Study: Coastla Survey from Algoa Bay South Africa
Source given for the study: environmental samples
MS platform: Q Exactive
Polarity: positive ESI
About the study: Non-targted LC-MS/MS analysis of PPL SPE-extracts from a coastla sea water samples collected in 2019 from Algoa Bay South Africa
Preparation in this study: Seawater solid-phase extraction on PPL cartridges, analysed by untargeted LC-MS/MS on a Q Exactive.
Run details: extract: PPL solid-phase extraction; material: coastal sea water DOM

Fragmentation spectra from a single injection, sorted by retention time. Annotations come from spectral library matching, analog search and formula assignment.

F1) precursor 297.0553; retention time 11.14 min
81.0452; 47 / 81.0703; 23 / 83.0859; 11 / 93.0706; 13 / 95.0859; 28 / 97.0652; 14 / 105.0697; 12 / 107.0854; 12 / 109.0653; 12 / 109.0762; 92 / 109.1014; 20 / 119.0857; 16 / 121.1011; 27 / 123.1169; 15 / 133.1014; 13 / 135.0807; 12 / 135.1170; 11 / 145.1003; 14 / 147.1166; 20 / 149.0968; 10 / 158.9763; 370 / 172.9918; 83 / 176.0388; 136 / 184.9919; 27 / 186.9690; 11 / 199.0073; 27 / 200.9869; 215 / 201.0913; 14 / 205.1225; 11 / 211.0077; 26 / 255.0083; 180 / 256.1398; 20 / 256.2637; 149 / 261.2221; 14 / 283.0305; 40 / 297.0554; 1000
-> C14H14Cl2N2O, [M+H]+: imazalil or an isomer (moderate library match). C=CCOC(Cn1ccnc1)c1ccc(Cl)cc1Cl. Compound class: Benzenoids > Benzene and substituted derivatives.
Fragment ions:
- 81.0452: C4H5N2+
- 109.0762: C6H9N2+
- 158.9763: C7H5Cl2+
- 172.9918: C8H7Cl2+
- 176.0388: C11H9Cl+•
- 184.9919: C9H7Cl2+
- 199.0073: C10H9Cl2+ (C4H6N2O lost)
- 200.9869: C9H7Cl2O+ (C5H8N2 lost)
- 211.0077: C11H9Cl2+ (C3H6N2O lost)
- 255.0083: C11H9Cl2N2O+ (C3H6 lost)
- 297.0554: precursor

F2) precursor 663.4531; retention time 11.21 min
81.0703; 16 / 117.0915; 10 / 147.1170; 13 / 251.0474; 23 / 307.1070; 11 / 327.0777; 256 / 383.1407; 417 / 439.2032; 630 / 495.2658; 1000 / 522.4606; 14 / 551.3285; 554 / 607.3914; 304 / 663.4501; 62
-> [M+H]+, C42H63O4P, CC(C)(C)c1ccc(OP(=O)(Oc2ccc(C(C)(C)C)cc2C(C)(C)C)Oc2ccc(C(C)(C)C)cc2C(C)(C)C)c(C(C)(C)C)c1, Tris(2,4-di-tert-butylphenyl)phosphate [level 2] Stereochemistry is not determined.
Fragment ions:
- 383.1407: C22H24O4P+
- 439.2032: C26H32O4P+
- 495.2658: C30H40O4P+
- 551.3285: C34H48O4P+
- 607.3914: C38H56O4P+ (C4H8 lost)
- 663.4501: precursor

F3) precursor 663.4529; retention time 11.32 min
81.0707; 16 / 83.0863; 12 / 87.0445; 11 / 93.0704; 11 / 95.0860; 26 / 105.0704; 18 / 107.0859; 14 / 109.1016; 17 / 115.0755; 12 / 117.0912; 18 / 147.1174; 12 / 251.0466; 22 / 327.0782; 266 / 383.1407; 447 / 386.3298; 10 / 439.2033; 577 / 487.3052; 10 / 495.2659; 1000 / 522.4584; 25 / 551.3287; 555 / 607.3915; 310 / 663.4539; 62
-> Level 3: C42H63O4P | [M+H]+ | Tris(2,4-di-tert-butylphenyl)phosphate or isomer | O=P(Oc1ccc(C(C)(C)C)cc1C(C)(C)C)(Oc1ccc(C(C)(C)C)cc1C(C)(C)C)Oc1ccc(C(C)(C)C)cc1C(C)(C)C. Class: Organic phosphoric acids and derivatives.
Fragment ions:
- 383.1407: C22H24O4P+
- 439.2033: C26H32O4P+
- 495.2659: C30H40O4P+
- 551.3287: C34H48O4P+
- 607.3915: C38H56O4P+ (C4H8 lost)
- 663.4539: precursor

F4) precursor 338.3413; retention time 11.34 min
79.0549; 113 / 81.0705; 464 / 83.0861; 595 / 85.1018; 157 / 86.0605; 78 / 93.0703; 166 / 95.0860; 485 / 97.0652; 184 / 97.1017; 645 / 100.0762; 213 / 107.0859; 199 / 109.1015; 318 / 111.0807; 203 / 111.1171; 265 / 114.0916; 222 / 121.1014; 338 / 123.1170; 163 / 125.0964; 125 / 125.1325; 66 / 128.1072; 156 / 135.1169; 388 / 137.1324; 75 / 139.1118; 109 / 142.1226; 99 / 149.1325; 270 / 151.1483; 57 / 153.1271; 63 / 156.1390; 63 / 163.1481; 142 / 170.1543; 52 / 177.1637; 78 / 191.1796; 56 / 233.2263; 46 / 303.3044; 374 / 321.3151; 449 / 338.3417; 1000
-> The ion is C22H44NO+. Likely class: Fatty Acyls.
Fragment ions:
- 79.0549: C6H7+
- 81.0705: C6H9+
- 83.0861: C6H11+
- 85.1018: C6H13+
- 86.0605: C4H8NO+
- 93.0703: C7H9+
- 95.0860: C7H11+
- 97.0652: C6H9O+
- 97.1017: C7H13+
- 100.0762: C5H10NO+
- 107.0859: C8H11+
- 109.1015: C8H13+
- 111.0807: C7H11O+
- 111.1171: C8H15+
- 114.0916: C6H12NO+
- 121.1014: C9H13+
- 123.1170: C9H15+
- 125.0964: C8H13O+
- 125.1325: C9H17+
- 128.1072: C7H14NO+
- 135.1169: C10H15+
- 137.1324: C10H17+
- 139.1118: C9H15O+
- 142.1226: C8H16NO+
- 149.1325: C11H17+
- 151.1483: C11H19+
- 153.1271: C10H17O+
- 156.1390: C9H18NO+
- 163.1481: C12H19+
- 170.1543: C10H20NO+
- 177.1637: C13H21+
- 303.3044: C22H39+ (H2O + NH3 lost)
- 321.3151: C22H41O+ (NH3 lost)
- 338.3417: precursor

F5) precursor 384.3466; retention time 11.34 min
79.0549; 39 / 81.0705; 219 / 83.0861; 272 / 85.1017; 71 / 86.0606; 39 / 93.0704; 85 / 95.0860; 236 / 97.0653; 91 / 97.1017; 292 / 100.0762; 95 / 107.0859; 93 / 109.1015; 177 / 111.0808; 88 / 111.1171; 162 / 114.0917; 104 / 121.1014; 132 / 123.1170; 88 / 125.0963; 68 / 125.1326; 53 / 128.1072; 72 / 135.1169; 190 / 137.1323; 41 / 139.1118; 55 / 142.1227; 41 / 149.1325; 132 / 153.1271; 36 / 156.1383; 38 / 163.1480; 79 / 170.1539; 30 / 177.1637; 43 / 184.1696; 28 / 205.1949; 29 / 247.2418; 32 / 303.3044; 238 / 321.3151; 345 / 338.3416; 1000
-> Ion C23H46NO3+, likely [M+H]+ of C23H45NO3; structure open.
Candidates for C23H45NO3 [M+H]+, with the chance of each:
- 23-amino-23-oxotricosanoic acid, NC(=O)CCCCCCCCCCCCCCCCCCCCCC(=O)O, p=0.14
- other, p=0.86
Fragment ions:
- 81.0705: C6H9+
- 83.0861: C6H11+
- 85.1017: C6H13+
- 93.0704: C7H9+
- 95.0860: C7H11+
- 97.0653: C6H9O+
- 97.1017: C7H13+
- 100.0762: C5H10NO+
- 107.0859: C8H11+
- 109.1015: C8H13+
- 111.0808: C7H11O+
- 111.1171: C8H15+
- 114.0917: C6H12NO+
- 121.1014: C9H13+
- 123.1170: C9H15+
- 125.0963: C8H13O+
- 125.1326: C9H17+
- 128.1072: C7H14NO+
- 135.1169: C10H15+
- 137.1323: C10H17+
- 139.1118: C9H15O+
- 142.1227: C8H16NO+
- 149.1325: C11H17+
- 163.1480: C12H19+
- 177.1637: C13H21+
- 303.3044: C22H39+ (CH7NO3 lost)
- 321.3151: C22H41O+ (CH5NO2 lost)
- 338.3416: C22H44NO+ (CH2O2 lost)

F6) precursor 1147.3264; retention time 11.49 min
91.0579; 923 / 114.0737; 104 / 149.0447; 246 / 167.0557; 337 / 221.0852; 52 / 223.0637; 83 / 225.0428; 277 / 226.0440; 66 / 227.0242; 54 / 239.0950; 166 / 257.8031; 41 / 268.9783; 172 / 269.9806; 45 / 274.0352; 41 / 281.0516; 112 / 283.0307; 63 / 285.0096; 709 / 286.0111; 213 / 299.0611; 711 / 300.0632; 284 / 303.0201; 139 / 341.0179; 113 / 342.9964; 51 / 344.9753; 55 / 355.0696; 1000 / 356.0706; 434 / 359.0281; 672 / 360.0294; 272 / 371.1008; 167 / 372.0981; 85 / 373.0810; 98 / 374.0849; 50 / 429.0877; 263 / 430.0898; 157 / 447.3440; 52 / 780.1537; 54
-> No confident match or formula.

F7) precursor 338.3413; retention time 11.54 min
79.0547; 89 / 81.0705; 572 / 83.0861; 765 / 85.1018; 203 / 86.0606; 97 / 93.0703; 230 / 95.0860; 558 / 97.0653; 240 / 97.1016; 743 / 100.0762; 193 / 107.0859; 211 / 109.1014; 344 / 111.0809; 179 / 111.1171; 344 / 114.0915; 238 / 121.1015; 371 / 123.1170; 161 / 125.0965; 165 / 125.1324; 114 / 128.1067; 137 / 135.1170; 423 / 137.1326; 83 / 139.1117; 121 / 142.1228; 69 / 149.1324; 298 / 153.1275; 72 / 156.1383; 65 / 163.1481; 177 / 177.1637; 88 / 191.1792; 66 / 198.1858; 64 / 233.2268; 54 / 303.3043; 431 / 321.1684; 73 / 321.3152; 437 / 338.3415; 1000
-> The ion is C22H44NO+. Likely class: Fatty Acyls.
Fragment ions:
- 79.0547: C6H7+
- 81.0705: C6H9+
- 83.0861: C6H11+
- 85.1018: C6H13+
- 86.0606: C4H8NO+
- 93.0703: C7H9+
- 95.0860: C7H11+
- 97.0653: C6H9O+
- 97.1016: C7H13+
- 100.0762: C5H10NO+
- 107.0859: C8H11+
- 109.1014: C8H13+
- 111.0809: C7H11O+
- 111.1171: C8H15+
- 114.0915: C6H12NO+
- 121.1015: C9H13+
- 123.1170: C9H15+
- 125.0965: C8H13O+
- 125.1324: C9H17+
- 128.1067: C7H14NO+
- 135.1170: C10H15+
- 137.1326: C10H17+
- 139.1117: C9H15O+
- 142.1228: C8H16NO+
- 149.1324: C11H17+
- 153.1275: C10H17O+
- 156.1383: C9H18NO+
- 163.1481: C12H19+
- 177.1637: C13H21+
- 198.1858: C12H24NO+
- 303.3043: C22H39+ (H2O + NH3 lost)
- 321.3152: C22H41O+ (NH3 lost)
- 338.3415: precursor

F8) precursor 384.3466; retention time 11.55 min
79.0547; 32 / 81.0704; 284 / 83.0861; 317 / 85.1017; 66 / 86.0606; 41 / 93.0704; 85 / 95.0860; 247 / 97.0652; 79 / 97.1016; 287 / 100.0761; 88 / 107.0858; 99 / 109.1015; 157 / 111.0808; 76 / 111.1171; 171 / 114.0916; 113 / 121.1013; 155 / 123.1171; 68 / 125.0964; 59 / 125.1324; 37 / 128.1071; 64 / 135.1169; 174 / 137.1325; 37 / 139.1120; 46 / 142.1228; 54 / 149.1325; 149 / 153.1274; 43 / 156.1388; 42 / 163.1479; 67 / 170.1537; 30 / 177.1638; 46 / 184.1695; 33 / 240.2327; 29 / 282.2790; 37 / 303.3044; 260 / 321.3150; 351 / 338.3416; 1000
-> Ion C23H46NO3+, likely [M+H]+ of C23H45NO3; structure open.
Candidates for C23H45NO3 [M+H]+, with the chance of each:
- 23-amino-23-oxotricosanoic acid, NC(=O)CCCCCCCCCCCCCCCCCCCCCC(=O)O, p=0.14
- other, p=0.86
Fragment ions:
- 81.0704: C6H9+
- 83.0861: C6H11+
- 85.1017: C6H13+
- 86.0606: C4H8NO+
- 93.0704: C7H9+
- 95.0860: C7H11+
- 97.0652: C6H9O+
- 97.1016: C7H13+
- 100.0761: C5H10NO+
- 107.0858: C8H11+
- 109.1015: C8H13+
- 111.0808: C7H11O+
- 111.1171: C8H15+
- 114.0916: C6H12NO+
- 121.1013: C9H13+
- 123.1171: C9H15+
- 125.0964: C8H13O+
- 128.1071: C7H14NO+
- 135.1169: C10H15+
- 139.1120: C9H15O+
- 142.1228: C8H16NO+
- 149.1325: C11H17+
- 153.1274: C10H17O+
- 156.1388: C9H18NO+
- 163.1479: C12H19+
- 177.1638: C13H21+
- 303.3044: C22H39+ (CH7NO3 lost)
- 321.3150: C22H41O+ (CH5NO2 lost)
- 338.3416: C22H44NO+ (CH2O2 lost)

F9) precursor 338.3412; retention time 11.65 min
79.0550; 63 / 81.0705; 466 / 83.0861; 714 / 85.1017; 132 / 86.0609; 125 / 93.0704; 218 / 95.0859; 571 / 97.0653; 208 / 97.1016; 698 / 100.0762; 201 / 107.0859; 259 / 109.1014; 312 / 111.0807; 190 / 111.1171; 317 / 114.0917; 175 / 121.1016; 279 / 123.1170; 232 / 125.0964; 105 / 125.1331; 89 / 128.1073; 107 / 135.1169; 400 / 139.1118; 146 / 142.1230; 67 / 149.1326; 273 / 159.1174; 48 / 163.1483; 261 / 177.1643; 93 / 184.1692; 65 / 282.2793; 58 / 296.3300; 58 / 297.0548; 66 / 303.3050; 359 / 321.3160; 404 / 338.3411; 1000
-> The ion is C22H44NO+. Likely class: Fatty Acyls.
Fragment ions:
- 79.0550: C6H7+
- 81.0705: C6H9+
- 83.0861: C6H11+
- 85.1017: C6H13+
- 86.0609: C4H8NO+
- 93.0704: C7H9+
- 95.0859: C7H11+
- 97.0653: C6H9O+
- 97.1016: C7H13+
- 100.0762: C5H10NO+
- 107.0859: C8H11+
- 109.1014: C8H13+
- 111.0807: C7H11O+
- 111.1171: C8H15+
- 114.0917: C6H12NO+
- 121.1016: C9H13+
- 123.1170: C9H15+
- 125.0964: C8H13O+
- 125.1331: C9H17+
- 128.1073: C7H14NO+
- 135.1169: C10H15+
- 139.1118: C9H15O+
- 142.1230: C8H16NO+
- 149.1326: C11H17+
- 163.1483: C12H19+
- 177.1643: C13H21+
- 184.1692: C11H22NO+
- 282.2793: C18H36NO+ (C4H8 lost)
- 303.3050: C22H39+ (H2O + NH3 lost)
- 321.3160: C22H41O+ (NH3 lost)
- 338.3411: precursor

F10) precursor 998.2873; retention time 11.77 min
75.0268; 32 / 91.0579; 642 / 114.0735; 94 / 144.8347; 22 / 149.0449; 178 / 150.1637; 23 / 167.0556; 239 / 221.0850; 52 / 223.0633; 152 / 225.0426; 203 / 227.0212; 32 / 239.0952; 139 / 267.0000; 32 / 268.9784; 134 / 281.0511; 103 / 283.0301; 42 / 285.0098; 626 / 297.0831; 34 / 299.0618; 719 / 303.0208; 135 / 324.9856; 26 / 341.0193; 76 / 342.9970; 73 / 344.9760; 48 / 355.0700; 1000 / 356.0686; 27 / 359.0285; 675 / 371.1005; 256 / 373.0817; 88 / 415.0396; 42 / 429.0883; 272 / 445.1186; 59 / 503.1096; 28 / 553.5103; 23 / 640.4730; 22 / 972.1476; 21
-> No confident match or formula.

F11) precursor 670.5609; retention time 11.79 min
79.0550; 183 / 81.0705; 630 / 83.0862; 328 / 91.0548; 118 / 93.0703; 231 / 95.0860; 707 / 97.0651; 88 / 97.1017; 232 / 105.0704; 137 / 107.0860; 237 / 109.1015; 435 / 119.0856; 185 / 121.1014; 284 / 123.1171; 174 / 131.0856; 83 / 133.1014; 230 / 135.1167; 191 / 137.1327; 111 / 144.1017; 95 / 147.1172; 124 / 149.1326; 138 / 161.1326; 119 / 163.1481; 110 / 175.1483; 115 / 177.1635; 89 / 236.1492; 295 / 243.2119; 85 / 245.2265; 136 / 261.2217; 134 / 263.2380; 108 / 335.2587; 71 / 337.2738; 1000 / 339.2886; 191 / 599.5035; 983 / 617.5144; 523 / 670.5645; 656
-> Level 3: DGTS 29:0 | C39H75NO7 | [M+H]+. Sum composition; the individual chains are not resolved.
Fragment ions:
- 79.0550: C6H7+
- 81.0705: C6H9+
- 83.0862: C6H11+
- 91.0548: C7H7+
- 93.0703: C7H9+
- 95.0860: C7H11+
- 97.0651: C6H9O+
- 97.1017: C7H13+
- 105.0704: C8H9+
- 107.0860: C8H11+
- 109.1015: C8H13+
- 119.0856: C9H11+
- 121.1014: C9H13+
- 123.1171: C9H15+
- 131.0856: C10H11+
- 133.1014: C10H13+
- 135.1167: C10H15+
- 137.1327: C10H17+
- 144.1017: C7H14NO2+
- 147.1172: C11H15+
- 149.1326: C11H17+
- 161.1326: C12H17+
- 163.1481: C12H19+
- 175.1483: C13H19+
- 177.1635: C13H21+
- 236.1492: C10H22NO5+
- 245.2265: C18H29+
- 261.2217: C18H29O+
- 263.2380: C18H31O+
- 335.2587: C21H35O3+
- 337.2738: C21H37O3+
- 339.2886: C21H39O3+
- 599.5035: C39H67O4+ (H9NO3 lost)
- 617.5144: C39H69O5+ (2 H2O + NH3 lost)
- 670.5645: precursor

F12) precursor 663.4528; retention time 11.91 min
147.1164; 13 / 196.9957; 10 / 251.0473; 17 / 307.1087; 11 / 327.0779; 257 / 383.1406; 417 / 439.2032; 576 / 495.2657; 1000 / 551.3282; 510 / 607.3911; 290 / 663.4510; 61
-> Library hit: Tris(2,4-di-tert-butylphenyl)phosphate; C42H63O4P; [M+H]+; CC(C)(C)c1ccc(OP(=O)(Oc2ccc(C(C)(C)C)cc2C(C)(C)C)Oc2ccc(C(C)(C)C)cc2C(C)(C)C)c(C(C)(C)C)c1. No standard was run, so an isomer is possible.
Fragment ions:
- 383.1406: C22H24O4P+
- 439.2032: C26H32O4P+
- 495.2657: C30H40O4P+
- 551.3282: C34H48O4P+
- 607.3911: C38H56O4P+ (C4H8 lost)
- 663.4510: precursor

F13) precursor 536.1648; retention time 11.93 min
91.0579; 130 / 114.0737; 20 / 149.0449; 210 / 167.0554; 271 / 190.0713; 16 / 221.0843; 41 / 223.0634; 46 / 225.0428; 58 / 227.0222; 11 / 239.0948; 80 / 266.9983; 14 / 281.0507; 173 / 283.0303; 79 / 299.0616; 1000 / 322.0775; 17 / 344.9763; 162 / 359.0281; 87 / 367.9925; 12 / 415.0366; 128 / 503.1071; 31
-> No annotation.

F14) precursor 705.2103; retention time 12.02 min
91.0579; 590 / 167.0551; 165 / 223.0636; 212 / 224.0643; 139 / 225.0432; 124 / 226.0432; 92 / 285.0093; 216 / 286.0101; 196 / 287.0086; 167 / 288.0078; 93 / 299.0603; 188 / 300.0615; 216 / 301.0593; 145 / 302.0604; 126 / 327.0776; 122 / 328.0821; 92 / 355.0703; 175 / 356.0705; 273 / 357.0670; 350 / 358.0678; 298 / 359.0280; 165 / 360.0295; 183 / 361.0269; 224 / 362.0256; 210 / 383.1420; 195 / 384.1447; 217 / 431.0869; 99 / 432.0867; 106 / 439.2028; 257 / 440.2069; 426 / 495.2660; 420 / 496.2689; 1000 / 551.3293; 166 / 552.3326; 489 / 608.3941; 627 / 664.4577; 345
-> Unknown.

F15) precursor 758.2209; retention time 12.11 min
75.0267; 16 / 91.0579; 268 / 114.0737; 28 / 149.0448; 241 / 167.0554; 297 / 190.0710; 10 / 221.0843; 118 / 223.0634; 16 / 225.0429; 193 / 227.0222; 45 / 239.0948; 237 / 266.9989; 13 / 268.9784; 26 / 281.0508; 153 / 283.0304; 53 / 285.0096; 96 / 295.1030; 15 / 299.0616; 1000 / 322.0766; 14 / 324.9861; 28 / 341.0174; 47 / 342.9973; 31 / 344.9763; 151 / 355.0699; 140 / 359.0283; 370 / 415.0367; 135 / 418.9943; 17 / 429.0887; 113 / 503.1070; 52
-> Unknown.

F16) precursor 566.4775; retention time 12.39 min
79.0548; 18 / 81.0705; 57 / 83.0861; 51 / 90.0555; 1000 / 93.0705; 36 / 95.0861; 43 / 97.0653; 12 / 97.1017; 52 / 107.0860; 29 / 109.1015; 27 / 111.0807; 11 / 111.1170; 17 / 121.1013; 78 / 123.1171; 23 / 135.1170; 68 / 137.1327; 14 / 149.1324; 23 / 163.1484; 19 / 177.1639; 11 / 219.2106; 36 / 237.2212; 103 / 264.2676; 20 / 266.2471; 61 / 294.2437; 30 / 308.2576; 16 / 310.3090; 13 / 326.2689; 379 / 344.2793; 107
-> Ion C34H64NO5+, likely [M+H]+ of C34H63NO5; structure open. Likely class: Carboxylic acids and derivatives.
Candidates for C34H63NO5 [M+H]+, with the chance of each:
- COC(=O)CNC(=O)CC(CCCCCCCCCCC(C)C)OC(=O)CCC=CCCCCCCCC(C)C (in silico), p=0.14
- other, p=0.86
Fragment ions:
- 81.0705: C6H9+
- 83.0861: C6H11+
- 90.0555: C3H8NO2+
- 95.0861: C7H11+
- 97.1017: C7H13+
- 121.1013: C9H13+
- 135.1170: C10H15+
- 237.2212: C16H29O+
- 266.2471: C17H32NO+
- 326.2689: C19H36NO3+
- 344.2793: C19H38NO4+

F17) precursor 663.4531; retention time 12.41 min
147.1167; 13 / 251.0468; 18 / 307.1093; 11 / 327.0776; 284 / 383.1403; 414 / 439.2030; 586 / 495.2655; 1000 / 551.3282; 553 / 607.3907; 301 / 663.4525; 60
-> Putatively Tris(2,4-di-tert-butylphenyl)phosphate (C42H63O4P, [M+H]+): CC(C)(C)c1ccc(OP(=O)(Oc2ccc(C(C)(C)C)cc2C(C)(C)C)Oc2ccc(C(C)(C)C)cc2C(C)(C)C)c(C(C)(C)C)c1 A positional isomer or stereoisomer could give the same spectrum. Class: Organic phosphoric acids and derivatives.
Fragment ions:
- 383.1403: C22H24O4P+
- 439.2030: C26H32O4P+
- 495.2655: C30H40O4P+
- 551.3282: C34H48O4P+
- 607.3907: C38H56O4P+ (C4H8 lost)
- 663.4525: precursor

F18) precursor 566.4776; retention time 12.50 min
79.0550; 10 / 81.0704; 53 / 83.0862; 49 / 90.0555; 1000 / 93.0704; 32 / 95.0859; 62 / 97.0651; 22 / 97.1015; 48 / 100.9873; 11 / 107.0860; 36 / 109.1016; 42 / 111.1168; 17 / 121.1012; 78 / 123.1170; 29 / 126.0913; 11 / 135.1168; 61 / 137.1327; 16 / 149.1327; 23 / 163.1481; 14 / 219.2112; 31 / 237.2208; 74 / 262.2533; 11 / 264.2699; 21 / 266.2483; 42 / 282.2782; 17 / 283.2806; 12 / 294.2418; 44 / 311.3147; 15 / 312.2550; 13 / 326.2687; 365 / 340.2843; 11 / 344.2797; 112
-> Ion C34H64NO5+, likely [M+H]+ of C34H63NO5; structure open. Likely class: Carboxylic acids and derivatives.
Candidates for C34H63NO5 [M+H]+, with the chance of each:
- COC(=O)CNC(=O)CC(CCCCCCCCCCC(C)C)OC(=O)CCC=CCCCCCCCC(C)C (in silico), p=0.14
- other, p=0.86
Fragment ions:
- 81.0704: C6H9+
- 83.0862: C6H11+
- 90.0555: C3H8NO2+
- 95.0859: C7H11+
- 97.1015: C7H13+
- 109.1016: C8H13+
- 121.1012: C9H13+
- 135.1168: C10H15+
- 237.2208: C16H29O+
- 266.2483: C17H32NO+
- 326.2687: C19H36NO3+
- 344.2797: C19H38NO4+
